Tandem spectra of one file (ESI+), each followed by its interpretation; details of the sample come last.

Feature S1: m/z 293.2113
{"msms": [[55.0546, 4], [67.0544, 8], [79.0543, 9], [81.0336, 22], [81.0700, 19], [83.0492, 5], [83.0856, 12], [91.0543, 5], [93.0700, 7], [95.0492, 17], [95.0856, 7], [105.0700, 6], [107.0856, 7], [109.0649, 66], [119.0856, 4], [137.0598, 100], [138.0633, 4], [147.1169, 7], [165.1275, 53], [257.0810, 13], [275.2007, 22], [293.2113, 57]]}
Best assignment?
Composition C18H29O3+; not identified further. Eluted at 348 s.
Fragment ions: m/z 293.2113 C18H29O3+ precursor; m/z 275.2007 C18H27O2+ loss of H2O; m/z 165.1275 C11H17O+; m/z 147.1169 C11H15+; m/z 137.0598 C8H9O2+; m/z 119.0856 C9H11+; m/z 109.0649 C7H9O+; m/z 107.0856 C8H11+; m/z 105.0700 C8H9+; m/z 95.0856 C7H11+; m/z 95.0492 C6H7O+; m/z 93.0700 C7H9+; m/z 91.0543 C7H7+; m/z 83.0856 C6H11+; m/z 83.0492 C5H7O+; m/z 81.0700 C6H9+; m/z 81.0336 C5H5O+; m/z 79.0543 C6H7+; m/z 67.0544 C5H7+; m/z 55.0546 C4H7+

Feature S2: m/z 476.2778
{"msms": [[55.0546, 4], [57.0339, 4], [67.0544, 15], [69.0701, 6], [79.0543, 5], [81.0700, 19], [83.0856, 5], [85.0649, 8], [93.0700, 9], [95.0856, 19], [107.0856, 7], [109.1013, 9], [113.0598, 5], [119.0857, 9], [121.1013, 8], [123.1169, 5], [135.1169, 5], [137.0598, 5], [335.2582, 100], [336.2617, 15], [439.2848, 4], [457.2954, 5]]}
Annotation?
Lipid: LPE 18:3 (C23H42NO7P, [M+H]+). The chain is known only by its carbons and double bonds. Eluted at 349 s.
Fragment ions: m/z 335.2582 C21H35O3+; m/z 137.0598 C8H9O2+; m/z 135.1169 C10H15+; m/z 123.1169 C9H15+; m/z 119.0857 C9H11+; m/z 113.0598 C6H9O2+; m/z 109.1013 C8H13+; m/z 107.0856 C8H11+; m/z 95.0856 C7H11+; m/z 93.0700 C7H9+; m/z 85.0649 C5H9O+; m/z 83.0856 C6H11+; m/z 81.0700 C6H9+; m/z 79.0543 C6H7+; m/z 69.0701 C5H9+; m/z 67.0544 C5H7+

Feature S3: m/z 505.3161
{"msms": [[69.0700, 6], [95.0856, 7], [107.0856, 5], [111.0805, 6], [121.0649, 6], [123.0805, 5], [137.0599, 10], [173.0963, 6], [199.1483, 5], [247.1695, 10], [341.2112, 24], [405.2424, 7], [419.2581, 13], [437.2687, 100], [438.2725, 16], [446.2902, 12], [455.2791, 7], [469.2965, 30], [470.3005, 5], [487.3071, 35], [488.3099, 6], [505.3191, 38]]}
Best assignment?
Composition C29H45O7+; not identified further. Eluted at 349 s.
Fragment ions: m/z 505.3191 C29H45O7+ precursor; m/z 487.3071 C29H43O6+ loss of H2O; m/z 469.2965 C29H41O5+ loss of 2 H2O; m/z 455.2791 C28H39O5+ loss of CH6O2; m/z 437.2687 C28H37O4+ loss of CH8O3; m/z 419.2581 C28H35O3+ loss of CH10O4; m/z 405.2424 C27H33O3+; m/z 341.2112 C22H29O3+; m/z 247.1695 C16H23O2+; m/z 199.1483 C15H19+; m/z 173.0963 C12H13O+; m/z 137.0599 C8H9O2+; m/z 123.0805 C8H11O+; m/z 121.0649 C8H9O+; m/z 111.0805 C7H11O+; m/z 107.0856 C8H11+; m/z 95.0856 C7H11+; m/z 69.0700 C5H9+

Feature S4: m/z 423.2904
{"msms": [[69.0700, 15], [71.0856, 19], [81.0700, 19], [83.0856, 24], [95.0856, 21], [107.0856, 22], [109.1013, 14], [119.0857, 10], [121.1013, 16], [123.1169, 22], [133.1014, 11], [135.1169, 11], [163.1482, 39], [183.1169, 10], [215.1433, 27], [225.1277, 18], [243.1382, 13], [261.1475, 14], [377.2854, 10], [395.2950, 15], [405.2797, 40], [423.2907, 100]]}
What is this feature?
Composition C28H39O3+; not identified further. Eluted at 349 s.
Fragment ions: m/z 423.2907 C28H39O3+ precursor; m/z 405.2797 C28H37O2+ loss of H2O; m/z 395.2950 C27H39O2+ loss of CO; m/z 377.2854 C27H37O+ loss of CH2O2; m/z 243.1382 C16H19O2+; m/z 225.1277 C16H17O+; m/z 215.1433 C15H19O+; m/z 183.1169 C14H15+; m/z 163.1482 C12H19+; m/z 135.1169 C10H15+; m/z 133.1014 C10H13+; m/z 123.1169 C9H15+; m/z 119.0857 C9H11+; m/z 109.1013 C8H13+; m/z 107.0856 C8H11+; m/z 95.0856 C7H11+; m/z 83.0856 C6H11+; m/z 81.0700 C6H9+; m/z 71.0856 C5H11+; m/z 69.0700 C5H9+

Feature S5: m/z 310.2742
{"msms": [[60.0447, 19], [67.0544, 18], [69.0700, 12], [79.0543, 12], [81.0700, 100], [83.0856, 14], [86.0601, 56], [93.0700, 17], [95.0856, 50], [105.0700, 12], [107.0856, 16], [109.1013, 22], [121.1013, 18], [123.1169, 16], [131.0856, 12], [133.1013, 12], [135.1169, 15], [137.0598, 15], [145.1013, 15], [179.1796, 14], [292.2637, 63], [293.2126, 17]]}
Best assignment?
Composition C19H36NO2+; not identified further. Eluted at 350 s.
Fragment ions: m/z 292.2637 C19H34NO+ loss of H2O; m/z 179.1796 C13H23+; m/z 145.1013 C11H13+; m/z 137.0598 C8H9O2+; m/z 135.1169 C10H15+; m/z 133.1013 C10H13+; m/z 131.0856 C10H11+; m/z 123.1169 C9H15+; m/z 109.1013 C8H13+; m/z 107.0856 C8H11+; m/z 105.0700 C8H9+; m/z 95.0856 C7H11+; m/z 93.0700 C7H9+; m/z 86.0601 C4H8NO+; m/z 83.0856 C6H11+; m/z 81.0700 C6H9+; m/z 79.0543 C6H7+; m/z 69.0700 C5H9+; m/z 67.0544 C5H7+; m/z 60.0447 C2H6NO+

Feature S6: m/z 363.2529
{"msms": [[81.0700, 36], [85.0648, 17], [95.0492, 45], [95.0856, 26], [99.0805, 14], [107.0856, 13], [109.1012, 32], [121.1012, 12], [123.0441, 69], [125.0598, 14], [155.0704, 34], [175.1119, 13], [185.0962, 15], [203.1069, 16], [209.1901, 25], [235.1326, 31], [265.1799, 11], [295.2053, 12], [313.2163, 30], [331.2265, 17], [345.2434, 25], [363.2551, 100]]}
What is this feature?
Composition C22H35O4+; not identified further. Likely class: Prenol lipids. Eluted at 350 s.
Fragment ions: m/z 363.2551 C22H35O4+ precursor; m/z 345.2434 C22H33O3+ loss of H2O; m/z 331.2265 C21H31O3+ loss of CH4O; m/z 313.2163 C21H29O2+ loss of CH6O2; m/z 295.2053 C21H27O+ loss of CH8O3; m/z 265.1799 C16H25O3+ loss of C6H10O; m/z 235.1326 C14H19O3+; m/z 209.1901 C14H25O+; m/z 203.1069 C13H15O2+; m/z 185.0962 C13H13O+; m/z 175.1119 C12H15O+; m/z 155.0704 C8H11O3+; m/z 125.0598 C7H9O2+; m/z 123.0441 C7H7O2+; m/z 109.1012 C8H13+; m/z 107.0856 C8H11+; m/z 99.0805 C6H11O+; m/z 95.0856 C7H11+; m/z 95.0492 C6H7O+; m/z 85.0648 C5H9O+; m/z 81.0700 C6H9+

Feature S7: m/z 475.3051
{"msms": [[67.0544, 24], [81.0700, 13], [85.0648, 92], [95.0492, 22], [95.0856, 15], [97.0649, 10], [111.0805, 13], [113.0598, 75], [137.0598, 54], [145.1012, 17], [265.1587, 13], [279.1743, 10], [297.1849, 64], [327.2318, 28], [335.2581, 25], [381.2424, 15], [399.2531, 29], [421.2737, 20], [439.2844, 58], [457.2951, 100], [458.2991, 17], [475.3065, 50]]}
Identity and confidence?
Composition C28H43O6+; not identified further. Eluted at 351 s.
Fragment ions: m/z 475.3065 C28H43O6+ precursor; m/z 457.2951 C28H41O5+ loss of H2O; m/z 439.2844 C28H39O4+ loss of 2 H2O; m/z 421.2737 C28H37O3+ loss of 3 H2O; m/z 399.2531 C25H35O4+ loss of C3H8O2; m/z 381.2424 C25H33O3+ loss of C3H10O3; m/z 335.2581 C21H35O3+; m/z 327.2318 C22H31O2+; m/z 297.1849 C20H25O2+; m/z 145.1012 C11H13+; m/z 137.0598 C8H9O2+; m/z 113.0598 C6H9O2+; m/z 111.0805 C7H11O+; m/z 97.0649 C6H9O+; m/z 95.0856 C7H11+; m/z 95.0492 C6H7O+; m/z 85.0648 C5H9O+; m/z 81.0700 C6H9+; m/z 67.0544 C5H7+

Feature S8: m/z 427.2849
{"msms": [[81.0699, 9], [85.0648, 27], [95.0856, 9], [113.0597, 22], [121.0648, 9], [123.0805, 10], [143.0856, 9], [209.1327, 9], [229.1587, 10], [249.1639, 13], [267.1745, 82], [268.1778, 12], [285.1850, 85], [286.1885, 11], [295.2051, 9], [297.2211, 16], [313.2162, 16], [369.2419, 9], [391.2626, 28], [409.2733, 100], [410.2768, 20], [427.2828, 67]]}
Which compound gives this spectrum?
Composition C27H39O4+; not identified further. Likely class: Steroids and steroid derivatives. Eluted at 351 s.
Fragment ions: m/z 427.2828 C27H39O4+ precursor; m/z 409.2733 C27H37O3+ loss of H2O; m/z 391.2626 C27H35O2+ loss of 2 H2O; m/z 369.2419 C24H33O3+ loss of C3H6O; m/z 313.2162 C21H29O2+; m/z 297.2211 C21H29O+; m/z 295.2051 C21H27O+; m/z 285.1850 C19H25O2+; m/z 267.1745 C19H23O+; m/z 249.1639 C19H21+; m/z 229.1587 C16H21O+; m/z 209.1327 C16H17+; m/z 143.0856 C11H11+; m/z 123.0805 C8H11O+; m/z 121.0648 C8H9O+; m/z 113.0597 C6H9O2+; m/z 95.0856 C7H11+; m/z 85.0648 C5H9O+; m/z 81.0699 C6H9+

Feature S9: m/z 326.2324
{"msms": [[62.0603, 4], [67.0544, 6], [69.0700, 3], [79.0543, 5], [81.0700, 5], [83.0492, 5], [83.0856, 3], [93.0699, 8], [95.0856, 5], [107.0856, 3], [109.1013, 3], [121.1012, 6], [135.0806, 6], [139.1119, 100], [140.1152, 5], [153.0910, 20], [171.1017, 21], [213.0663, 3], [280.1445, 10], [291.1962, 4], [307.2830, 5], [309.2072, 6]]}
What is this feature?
Composition C18H32NO4+; not identified further. Eluted at 352 s.
Fragment ions: m/z 309.2072 C18H29O4+ loss of NH3; m/z 291.1962 C18H27O3+ loss of H2O + NH3; m/z 171.1017 C9H15O3+; m/z 153.0910 C9H13O2+; m/z 139.1119 C9H15O+; m/z 135.0806 C9H11O+; m/z 95.0856 C7H11+; m/z 93.0699 C7H9+; m/z 83.0492 C5H7O+; m/z 81.0700 C6H9+; m/z 79.0543 C6H7+; m/z 67.0544 C5H7+

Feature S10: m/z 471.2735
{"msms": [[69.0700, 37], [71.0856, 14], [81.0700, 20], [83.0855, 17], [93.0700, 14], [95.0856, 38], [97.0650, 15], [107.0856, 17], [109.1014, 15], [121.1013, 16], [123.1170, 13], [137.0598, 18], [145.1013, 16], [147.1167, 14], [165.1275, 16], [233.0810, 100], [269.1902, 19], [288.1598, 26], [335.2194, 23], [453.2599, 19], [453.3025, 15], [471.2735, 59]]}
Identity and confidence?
Composition C28H39O6+; not identified further. Eluted at 353 s.
Fragment ions: m/z 471.2735 C28H39O6+ precursor; m/z 269.1902 C19H25O+; m/z 233.0810 C13H13O4+; m/z 165.1275 C11H17O+; m/z 147.1167 C11H15+; m/z 145.1013 C11H13+; m/z 137.0598 C8H9O2+; m/z 123.1170 C9H15+; m/z 109.1014 C8H13+; m/z 107.0856 C8H11+; m/z 97.0650 C6H9O+; m/z 95.0856 C7H11+; m/z 93.0700 C7H9+; m/z 83.0855 C6H11+; m/z 81.0700 C6H9+; m/z 71.0856 C5H11+; m/z 69.0700 C5H9+

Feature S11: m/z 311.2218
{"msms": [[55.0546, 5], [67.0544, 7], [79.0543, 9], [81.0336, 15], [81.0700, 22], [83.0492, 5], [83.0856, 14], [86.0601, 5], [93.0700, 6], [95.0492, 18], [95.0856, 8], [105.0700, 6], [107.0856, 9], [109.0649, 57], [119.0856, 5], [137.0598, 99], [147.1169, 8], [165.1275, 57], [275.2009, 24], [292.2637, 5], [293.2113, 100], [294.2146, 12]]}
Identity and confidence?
Composition C18H31O4+; not identified further. Eluted at 353 s.
Fragment ions: m/z 293.2113 C18H29O3+ loss of H2O; m/z 275.2009 C18H27O2+ loss of 2 H2O; m/z 165.1275 C11H17O+; m/z 147.1169 C11H15+; m/z 137.0598 C8H9O2+; m/z 119.0856 C9H11+; m/z 109.0649 C7H9O+; m/z 107.0856 C8H11+; m/z 105.0700 C8H9+; m/z 95.0856 C7H11+; m/z 95.0492 C6H7O+; m/z 93.0700 C7H9+; m/z 83.0856 C6H11+; m/z 83.0492 C5H7O+; m/z 81.0700 C6H9+; m/z 81.0336 C5H5O+; m/z 79.0543 C6H7+; m/z 67.0544 C5H7+; m/z 55.0546 C4H7+

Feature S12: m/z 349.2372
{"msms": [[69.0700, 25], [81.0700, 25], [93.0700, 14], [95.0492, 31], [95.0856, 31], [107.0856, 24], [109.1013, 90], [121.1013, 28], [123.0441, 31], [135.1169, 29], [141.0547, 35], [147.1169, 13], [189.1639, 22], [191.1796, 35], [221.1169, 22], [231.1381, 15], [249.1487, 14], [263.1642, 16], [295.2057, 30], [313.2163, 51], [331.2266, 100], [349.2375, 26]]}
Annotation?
Likely formula C21H32O4 ([M+H]+, ion C21H33O4+). Likely class: Prenol lipids. Eluted at 355 s.
Fragment ions: m/z 349.2375 C21H33O4+ precursor; m/z 331.2266 C21H31O3+ loss of H2O; m/z 313.2163 C21H29O2+ loss of 2 H2O; m/z 295.2057 C21H27O+ loss of 3 H2O; m/z 263.1642 C16H23O3+ loss of C5H10O; m/z 249.1487 C15H21O3+; m/z 231.1381 C15H19O2+; m/z 221.1169 C13H17O3+; m/z 191.1796 C14H23+; m/z 189.1639 C14H21+; m/z 147.1169 C11H15+; m/z 141.0547 C7H9O3+; m/z 135.1169 C10H15+; m/z 123.0441 C7H7O2+; m/z 109.1013 C8H13+; m/z 107.0856 C8H11+; m/z 95.0856 C7H11+; m/z 95.0492 C6H7O+; m/z 93.0700 C7H9+; m/z 81.0700 C6H9+; m/z 69.0700 C5H9+

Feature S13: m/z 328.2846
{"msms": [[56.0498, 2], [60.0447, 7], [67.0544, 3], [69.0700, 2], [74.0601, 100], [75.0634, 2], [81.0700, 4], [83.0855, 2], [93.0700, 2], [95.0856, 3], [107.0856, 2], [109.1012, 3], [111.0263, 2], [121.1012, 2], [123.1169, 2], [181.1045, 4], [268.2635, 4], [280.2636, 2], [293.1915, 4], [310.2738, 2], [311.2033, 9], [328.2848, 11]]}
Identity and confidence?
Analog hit: 3-hydroxyhexadecanoyl serine | CCCCCCCCCCCCCC(O)CC(=O)NC(CO)C(=O)O | [M+H]+ | delta -31.9898 | -O2. (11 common, 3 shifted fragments) Ion C19H38NO3+, neutral C19H37NO3. The formula is firmer than the structure. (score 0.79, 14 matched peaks). Eluted at 356 s.
Fragment ions: m/z 328.2848 C19H38NO3+ precursor; m/z 310.2738 C19H36NO2+ loss of H2O; m/z 123.1169 C9H15+; m/z 109.1012 C8H13+; m/z 107.0856 C8H11+; m/z 95.0856 C7H11+; m/z 93.0700 C7H9+; m/z 83.0855 C6H11+; m/z 81.0700 C6H9+; m/z 74.0601 C3H8NO+; m/z 69.0700 C5H9+; m/z 67.0544 C5H7+; m/z 60.0447 C2H6NO+; m/z 56.0498 C3H6N+

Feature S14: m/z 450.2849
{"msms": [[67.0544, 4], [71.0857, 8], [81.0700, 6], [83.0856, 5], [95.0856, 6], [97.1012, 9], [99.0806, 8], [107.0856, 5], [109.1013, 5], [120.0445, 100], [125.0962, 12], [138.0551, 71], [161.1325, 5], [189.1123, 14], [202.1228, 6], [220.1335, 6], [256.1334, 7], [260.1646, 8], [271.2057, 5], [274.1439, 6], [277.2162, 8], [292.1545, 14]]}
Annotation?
Likely formula C25H39NO6 ([M+H]+, ion C25H40NO6+). Eluted at 357 s.
Fragment ions: m/z 292.1545 C16H22NO4+; m/z 277.2162 C18H29O2+; m/z 274.1439 C16H20NO3+; m/z 271.2057 C19H27O+; m/z 260.1646 C16H22NO2+; m/z 220.1335 C13H18NO2+; m/z 202.1228 C13H16NO+; m/z 189.1123 C9H17O4+; m/z 161.1325 C12H17+; m/z 138.0551 C7H8NO2+; m/z 125.0962 C8H13O+; m/z 120.0445 C7H6NO+; m/z 109.1013 C8H13+; m/z 107.0856 C8H11+; m/z 99.0806 C6H11O+; m/z 97.1012 C7H13+; m/z 95.0856 C7H11+; m/z 83.0856 C6H11+; m/z 81.0700 C6H9+; m/z 71.0857 C5H11+; m/z 67.0544 C5H7+

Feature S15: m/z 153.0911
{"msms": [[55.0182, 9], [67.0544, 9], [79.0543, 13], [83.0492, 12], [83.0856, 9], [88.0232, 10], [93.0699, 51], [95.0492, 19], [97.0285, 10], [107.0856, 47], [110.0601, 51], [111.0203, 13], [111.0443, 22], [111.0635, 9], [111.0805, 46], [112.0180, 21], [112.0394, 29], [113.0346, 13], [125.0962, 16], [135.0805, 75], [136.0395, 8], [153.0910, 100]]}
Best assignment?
Composition C9H13O2+; not identified further. Eluted at 357 s.
Fragment ions: m/z 153.0910 C9H13O2+ precursor; m/z 135.0805 C9H11O+ loss of H2O; m/z 125.0962 C8H13O+ loss of CO; m/z 111.0805 C7H11O+ loss of C2H2O; m/z 111.0443 C6H7O2+ loss of C3H6; m/z 107.0856 C8H11+ loss of CH2O2; m/z 97.0285 C5H5O2+ loss of C4H8; m/z 95.0492 C6H7O+ loss of C3H6O; m/z 93.0699 C7H9+ loss of C2H4O2; m/z 83.0856 C6H11+ loss of C3H2O2; m/z 83.0492 C5H7O+ loss of C4H6O; m/z 79.0543 C6H7+ loss of C3H6O2; m/z 67.0544 C5H7+ loss of C4H6O2; m/z 55.0182 C3H3O+ loss of C6H10O

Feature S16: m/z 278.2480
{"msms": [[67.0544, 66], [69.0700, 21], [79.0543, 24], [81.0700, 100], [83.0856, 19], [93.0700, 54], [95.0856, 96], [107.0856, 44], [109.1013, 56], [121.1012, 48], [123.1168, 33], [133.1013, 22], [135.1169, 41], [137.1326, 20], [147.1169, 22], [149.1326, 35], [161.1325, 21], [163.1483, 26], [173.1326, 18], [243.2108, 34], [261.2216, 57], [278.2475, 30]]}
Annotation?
Composition C18H32NO+; not identified further. Eluted at 359 s.
Fragment ions: m/z 278.2475 C18H32NO+ precursor; m/z 261.2216 C18H29O+ loss of NH3; m/z 243.2108 C18H27+ loss of H2O + NH3; m/z 163.1483 C12H19+; m/z 161.1325 C12H17+; m/z 149.1326 C11H17+; m/z 147.1169 C11H15+; m/z 137.1326 C10H17+; m/z 135.1169 C10H15+; m/z 133.1013 C10H13+; m/z 123.1168 C9H15+; m/z 109.1013 C8H13+; m/z 107.0856 C8H11+; m/z 95.0856 C7H11+; m/z 93.0700 C7H9+; m/z 83.0856 C6H11+; m/z 81.0700 C6H9+; m/z 79.0543 C6H7+; m/z 69.0700 C5H9+; m/z 67.0544 C5H7+

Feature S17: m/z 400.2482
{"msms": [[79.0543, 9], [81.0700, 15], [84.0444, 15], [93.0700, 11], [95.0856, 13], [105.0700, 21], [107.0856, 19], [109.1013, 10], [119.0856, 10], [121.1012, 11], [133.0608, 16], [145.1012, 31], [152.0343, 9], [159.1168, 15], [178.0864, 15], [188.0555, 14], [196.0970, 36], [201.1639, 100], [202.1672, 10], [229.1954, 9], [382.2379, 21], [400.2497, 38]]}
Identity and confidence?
Tentative: Altersetin (C24H33NO4, [M+H]+), CC=CC=CC1C=CC2CC(C)CCC2C1(C)C(O)=C1C(=O)C(C(C)O)N=C1O, or a close isomer. The spectrum does not separate it from CC=CC=CC1C=CC2CC(C)CCC2C1(C)C(=O)c1c(O)[nH]c(C(C)O)c1O. Eluted at 359 s.
Fragment ions: m/z 400.2497 C24H34NO4+ precursor; m/z 382.2379 C24H32NO3+ loss of H2O; m/z 201.1639 C15H21+; m/z 196.0970 C10H14NO3+; m/z 178.0864 C10H12NO2+; m/z 159.1168 C12H15+; m/z 152.0343 C7H6NO3+; m/z 145.1012 C11H13+; m/z 119.0856 C9H11+; m/z 109.1013 C8H13+; m/z 107.0856 C8H11+; m/z 105.0700 C8H9+; m/z 95.0856 C7H11+; m/z 93.0700 C7H9+; m/z 84.0444 C4H6NO+; m/z 81.0700 C6H9+; m/z 79.0543 C6H7+

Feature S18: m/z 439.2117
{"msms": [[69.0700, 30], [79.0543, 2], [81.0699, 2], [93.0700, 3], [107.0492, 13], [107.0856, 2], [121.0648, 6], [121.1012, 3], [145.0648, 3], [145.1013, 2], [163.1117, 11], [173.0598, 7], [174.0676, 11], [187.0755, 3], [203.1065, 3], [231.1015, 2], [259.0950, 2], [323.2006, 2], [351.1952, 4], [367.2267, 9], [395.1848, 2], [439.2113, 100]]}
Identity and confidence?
Composition C26H31O6+; not identified further. Eluted at 359 s.
Fragment ions: m/z 439.2113 C26H31O6+ precursor; m/z 395.1848 C24H27O5+ loss of C2H4O; m/z 367.2267 C24H31O3+ loss of C2O3; m/z 351.1952 C23H27O3+ loss of C3H4O3; m/z 323.2006 C22H27O2+; m/z 231.1015 C14H15O3+; m/z 203.1065 C13H15O2+; m/z 187.0755 C12H11O2+; m/z 174.0676 C11H10O2+•; m/z 173.0598 C11H9O2+; m/z 163.1117 C11H15O+; m/z 145.1013 C11H13+; m/z 145.0648 C10H9O+; m/z 121.0648 C8H9O+; m/z 107.0856 C8H11+; m/z 107.0492 C7H7O+; m/z 93.0700 C7H9+; m/z 81.0699 C6H9+; m/z 79.0543 C6H7+; m/z 69.0700 C5H9+

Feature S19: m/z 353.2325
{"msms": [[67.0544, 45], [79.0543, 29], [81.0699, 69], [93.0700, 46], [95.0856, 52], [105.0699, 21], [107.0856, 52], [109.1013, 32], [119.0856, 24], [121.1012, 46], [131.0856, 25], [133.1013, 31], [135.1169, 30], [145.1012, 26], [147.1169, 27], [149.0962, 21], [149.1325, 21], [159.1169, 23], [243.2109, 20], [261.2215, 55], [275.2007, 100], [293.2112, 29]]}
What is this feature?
Likely formula C20H32O5 ([M+H]+, ion C20H33O5+). Eluted at 360 s.
Fragment ions: m/z 293.2112 C18H29O3+ loss of C2H4O2; m/z 275.2007 C18H27O2+ loss of C2H6O3; m/z 261.2215 C18H29O+ loss of C2H4O4; m/z 243.2109 C18H27+; m/z 159.1169 C12H15+; m/z 149.1325 C11H17+; m/z 149.0962 C10H13O+; m/z 147.1169 C11H15+; m/z 145.1012 C11H13+; m/z 135.1169 C10H15+; m/z 133.1013 C10H13+; m/z 131.0856 C10H11+; m/z 119.0856 C9H11+; m/z 109.1013 C8H13+; m/z 107.0856 C8H11+; m/z 105.0699 C8H9+; m/z 95.0856 C7H11+; m/z 93.0700 C7H9+; m/z 81.0699 C6H9+; m/z 79.0543 C6H7+; m/z 67.0544 C5H7+

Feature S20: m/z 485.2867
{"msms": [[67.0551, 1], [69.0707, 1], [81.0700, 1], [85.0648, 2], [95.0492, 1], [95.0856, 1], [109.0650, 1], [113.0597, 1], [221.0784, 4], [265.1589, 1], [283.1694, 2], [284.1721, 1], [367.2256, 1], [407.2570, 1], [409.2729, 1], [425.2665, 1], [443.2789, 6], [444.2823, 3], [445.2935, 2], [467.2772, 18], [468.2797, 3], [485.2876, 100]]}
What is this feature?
Likely formula C27H42O6 ([M+Na]+, ion C27H42NaO6+). Likely class: Steroids and steroid derivatives. Eluted at 360 s.
Fragment ions: m/z 485.2876 C27H42NaO6+ precursor; m/z 467.2772 C27H40NaO5+ loss of H2O; m/z 443.2789 C27H39O5+ loss of H3NaO; m/z 425.2665 C25H38NaO4+ loss of C2H4O2; m/z 367.2256 C22H32NaO3+; m/z 283.1694 C19H23O2+; m/z 265.1589 C19H21O+; m/z 221.0784 C10H14NaO4+; m/z 113.0597 C6H9O2+; m/z 95.0856 C7H11+; m/z 85.0648 C5H9O+

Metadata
Organism or sample type: Alternaria
Acquired on: Q Exactive
Material: fungal culture extract
Extract: ethyl acetate
Method: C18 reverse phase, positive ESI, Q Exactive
Time: 3 weeks
Study: Chemical and Genetic Fungal Diversity
